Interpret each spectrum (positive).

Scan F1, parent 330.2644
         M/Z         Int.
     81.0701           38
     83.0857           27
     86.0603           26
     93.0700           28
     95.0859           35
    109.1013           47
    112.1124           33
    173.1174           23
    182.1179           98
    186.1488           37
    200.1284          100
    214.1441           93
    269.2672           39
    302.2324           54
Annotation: Composition C18H36NO4+; not identified further. It comes off at 319 s.
Fragment ions: 81.0701 = C6H9+; 83.0857 = C6H11+; 86.0603 = C4H8NO+; 93.0700 = C7H9+; 95.0859 = C7H11+; 109.1013 = C8H13+; 112.1124 = C7H14N+; 173.1174 = C9H17O3+; 186.1488 = C10H20NO2+; 200.1284 = C10H18NO3+; 214.1441 = C11H20NO3+; 302.2324 = C16H32NO4+

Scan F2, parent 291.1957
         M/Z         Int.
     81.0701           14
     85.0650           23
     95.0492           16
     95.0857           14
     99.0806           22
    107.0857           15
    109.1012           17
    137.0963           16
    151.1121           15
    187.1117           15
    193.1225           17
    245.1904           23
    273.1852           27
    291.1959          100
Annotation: Level 3: related to FA 18:4, with +O -H2 (+13.9793 Da). That gives C18H26O3 ([M+H]+). The formula is firmer than the structure. It comes off at 320 s.
Fragment ions: 81.0701 = C6H9+; 95.0492 = C6H7O+; 95.0857 = C7H11+; 99.0806 = C6H11O+; 107.0857 = C8H11+; 109.1012 = C8H13+; 137.0963 = C9H13O+; 151.1121 = C10H15O+; 187.1117 = C13H15O+; 193.1225 = C12H17O2+; 245.1904 = C17H25O+; 273.1852 = C18H25O2+; 291.1959 = C18H27O3+ precursor

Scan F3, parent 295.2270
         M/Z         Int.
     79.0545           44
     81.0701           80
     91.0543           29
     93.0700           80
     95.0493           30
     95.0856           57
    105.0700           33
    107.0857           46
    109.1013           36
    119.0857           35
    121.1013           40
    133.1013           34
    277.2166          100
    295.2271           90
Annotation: Composition C18H31O3+; not identified further. It comes off at 322 s.
Fragment ions: 79.0545 = C6H7+; 81.0701 = C6H9+; 91.0543 = C7H7+; 93.0700 = C7H9+; 95.0493 = C6H7O+; 95.0856 = C7H11+; 105.0700 = C8H9+; 107.0857 = C8H11+; 109.1013 = C8H13+; 119.0857 = C9H11+; 121.1013 = C9H13+; 133.1013 = C10H13+; 277.2166 = C18H29O2+; 295.2271 = C18H31O3+ precursor

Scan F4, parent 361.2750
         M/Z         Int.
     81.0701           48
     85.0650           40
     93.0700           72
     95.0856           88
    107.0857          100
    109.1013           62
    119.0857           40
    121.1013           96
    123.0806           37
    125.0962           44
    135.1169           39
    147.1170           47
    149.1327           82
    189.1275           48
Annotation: Composition C23H37O3+; not identified further. It comes off at 323 s.
Fragment ions: 81.0701 = C6H9+; 85.0650 = C5H9O+; 93.0700 = C7H9+; 95.0856 = C7H11+; 107.0857 = C8H11+; 109.1013 = C8H13+; 119.0857 = C9H11+; 121.1013 = C9H13+; 123.0806 = C8H11O+; 125.0962 = C8H13O+; 135.1169 = C10H15+; 147.1170 = C11H15+; 149.1327 = C11H17+; 189.1275 = C13H17O+

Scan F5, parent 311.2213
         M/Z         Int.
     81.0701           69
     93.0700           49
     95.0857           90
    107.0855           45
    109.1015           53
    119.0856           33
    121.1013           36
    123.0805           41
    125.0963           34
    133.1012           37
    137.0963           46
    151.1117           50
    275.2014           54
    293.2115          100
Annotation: Composition C18H31O4+; not identified further. It comes off at 323 s.
Fragment ions: 81.0701 = C6H9+; 93.0700 = C7H9+; 95.0857 = C7H11+; 107.0855 = C8H11+; 109.1015 = C8H13+; 119.0856 = C9H11+; 121.1013 = C9H13+; 123.0805 = C8H11O+; 125.0963 = C8H13O+; 133.1012 = C10H13+; 137.0963 = C9H13O+; 151.1117 = C10H15O+; 275.2014 = C18H27O2+; 293.2115 = C18H29O3+

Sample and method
Source given for the study: Homo sapiens
Acquired on: Q Exactive
Sample: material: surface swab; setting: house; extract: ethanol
Study: Homechem LCMS data
Tags: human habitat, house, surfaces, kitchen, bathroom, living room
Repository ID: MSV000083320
